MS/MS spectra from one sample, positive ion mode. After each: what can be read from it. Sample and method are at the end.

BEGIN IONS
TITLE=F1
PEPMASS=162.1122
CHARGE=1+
162.112 46 C7H16NO3+ (precursor)
103.039 100 C4H7O3+
102.092 41 C5H12NO+
85.029 62 C4H5O2+
60.082 83 C3H10N+
59.073 4
58.066 2
57.034 12 C3H5O+
43.019 53 C2H3O+
41.039 4 C3H5+
END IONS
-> The ion is C7H16NO3+. Class: Organonitrogen compounds.

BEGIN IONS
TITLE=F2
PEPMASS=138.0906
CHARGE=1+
138.092 100 C8H12NO+ (precursor)
123.065 4
122.058 3
121.088 53
110.094 4
108.082 4 C7H10N+
106.137 1
106.064 8 C7H8N+
96.080 5 C6H10N+
95.072 6
94.065 12 C6H8N+
94.027 6 C5H4NO+
93.047 4
82.052 9
81.069 12 C6H9+
77.041 13
67.055 8 C5H7+
43.018 7 C2H3O+
END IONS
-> The ion is C8H12NO+.
Possible structures for C8H12NO [M]+ (probability): 1-hydroxy-3,4,5-trimethylpyridin-1-ium, Cc1c[n+](O)cc(C)c1C, p=0.09; 1-hydroxy-2,4,5-trimethylpyridin-1-ium, Cc1cc(C)[n+](O)cc1C, p=0.06; 1-hydroxy-2,4,6-trimethylpyridin-1-ium, Cc1cc(C)[n+](O)c(C)c1, p=0.06; 1-hydroxy-2,3,4-trimethylpyridin-1-ium, Cc1cc[n+](O)c(C)c1C, p=0.05; other, p=0.74

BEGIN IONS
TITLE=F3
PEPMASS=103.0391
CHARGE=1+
103.039 5 C4H7O3+ (precursor)
85.029 23 C4H5O2+
59.071 5
58.066 9
57.034 30 C3H5O+
47.013 3
43.018 100 C2H3O+
41.039 7 C3H5+
END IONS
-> The ion is C4H7O3+.

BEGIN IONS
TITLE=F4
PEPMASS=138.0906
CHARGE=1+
138.091 100 C8H12NO+ (precursor)
122.022 1
121.088 24
120.081 3 C8H10N+
110.098 12 C7H12N+
109.027 3
104.056 1
95.100 1
95.072 13
94.066 10 C6H8N+
81.056 1
66.034 4 C4H4N+
43.020 3
END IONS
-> Likely formula C8H11NO ([M+H]+, ion C8H12NO+).
Possible structures (probability): 2,4,6-Trimethylpyridine 1-oxide, Cc1cc(C)[n+]([O-])c(C)c1 as [M+H]+, p=0.25; 1-hydroxy-2,4,5-trimethylpyridin-1-ium, Cc1cc(C)[n+](O)cc1C as [M]+, p=0.13; 1-hydroxy-2,3,6-trimethylpyridin-1-ium, Cc1ccc(C)[n+](O)c1C as [M]+, p=0.09; 1-hydroxy-2,3,4-trimethylpyridin-1-ium, Cc1cc[n+](O)c(C)c1C as [M]+, p=0.07; 2,3,5-trimethyl-1-oxidopyridin-1-ium, Cc1cc(C)c(C)[n+]([O-])c1 as [M+H]+, p=0.04; other, p=0.42

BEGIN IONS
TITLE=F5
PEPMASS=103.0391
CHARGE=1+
103.038 9 C4H7O3+ (precursor)
85.028 13 C4H5O2+
60.076 3
59.072 6
57.034 52 C3H5O+
44.997 2
43.018 100 C2H3O+
41.038 3
END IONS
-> The ion is C4H7O3+.

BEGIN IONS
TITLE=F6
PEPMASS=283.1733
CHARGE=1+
253.141 4
238.105 3
237.233 8
209.077 4
207.099 7
177.086 15
133.087 14 C6H13O3+ (piece *CCOCCOCCO)
100.113 3
95.052 3
89.060 59 C4H9O2+ (piece *CCOCCO)
85.027 6 C4H5O2+
73.064 5 C4H9O+
73.036 4
72.088 15
71.084 2
45.068 3
45.034 100 C2H5O+
42.034 11
END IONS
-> C12H26O7, seen as [M+H]+; assigned to Hexaethylene glycol, OCCOCCOCCOCCOCCOCCO. Class: Organooxygen compounds.
Possible structures for C12H26O7 [M+H]+ (probability): Hexaethylene glycol, OCCOCCOCCOCCOCCOCCO, p=0.93; other, p=0.07

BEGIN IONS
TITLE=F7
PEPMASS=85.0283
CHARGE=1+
85.027 76 C4H5O2+ (precursor)
57.063 8
57.033 100 C3H5O+
44.998 65 CHO2+
43.069 3
43.038 88
43.017 80 C2H3O+
41.039 45 C3H5+
END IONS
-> The ion is C4H5O2+. This ion alone may not settle the call.

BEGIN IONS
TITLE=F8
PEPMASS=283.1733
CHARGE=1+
178.079 4
177.086 24
133.085 11 C6H13O3+ (piece *CCOCCOCCO)
89.060 52 C4H9O2+ (piece *CCOCCO)
45.034 100 C2H5O+
END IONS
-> C12H26O7, seen as [M+H]+; assigned to Hexaethylene glycol, OCCOCCOCCOCCOCCOCCO. Class: Organooxygen compounds.
Possible structures for C12H26O7 [M+H]+ (probability): Hexaethylene glycol, OCCOCCOCCOCCOCCOCCO, p=0.96; other, p=0.04

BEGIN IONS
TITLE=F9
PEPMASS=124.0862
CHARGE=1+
124.087 73 C6H10N3+ (precursor)
107.072 4
107.061 7 C6H7N2+
106.064 9
83.060 59 C4H7N2+
80.048 2
68.057 5
68.047 3
44.020 4
43.056 5 C3H7+
42.035 100 C2H4N+
END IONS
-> The ion is C6H10N3+.

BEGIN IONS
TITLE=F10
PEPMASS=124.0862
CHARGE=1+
124.087 100 C6H10N3+ (precursor)
108.045 8
107.071 9
107.059 6 C6H7N2+
96.079 8
83.061 66 C4H7N2+
80.048 9 C5H6N+
67.052 3
66.035 13 C4H4N+
43.019 11
42.034 64 C2H4N+
END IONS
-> The ion is C6H10N3+.

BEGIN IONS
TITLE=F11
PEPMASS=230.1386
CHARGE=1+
230.142 100 C12H16N5+ (precursor)
190.095 3
189.112 4 C10H13N4+
149.080 6 C7H9N4+
148.125 1
148.089 11
124.087 12 C6H10N3+
107.060 14 C6H7N2+
82.065 22 C5H8N+
66.034 7 C4H4N+
60.080 4 C3H10N+
44.049 4 C2H6N+
42.060 1
42.035 13 C2H4N+
END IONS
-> The ion is C12H16N5+. Class: Diazines.

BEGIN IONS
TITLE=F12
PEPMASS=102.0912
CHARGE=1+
102.091 18 C5H12NO+ (precursor)
70.065 2
59.073 82
58.066 100 C3H8N+
END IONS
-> The ion is C5H12NO+. May be an in-source fragment.

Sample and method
Species: Homo sapiens
Acquired on: 6545 Q-TOF LC/MS
Dataset: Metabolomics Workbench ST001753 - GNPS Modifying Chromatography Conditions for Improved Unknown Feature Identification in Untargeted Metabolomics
Tags: GNPS
Repository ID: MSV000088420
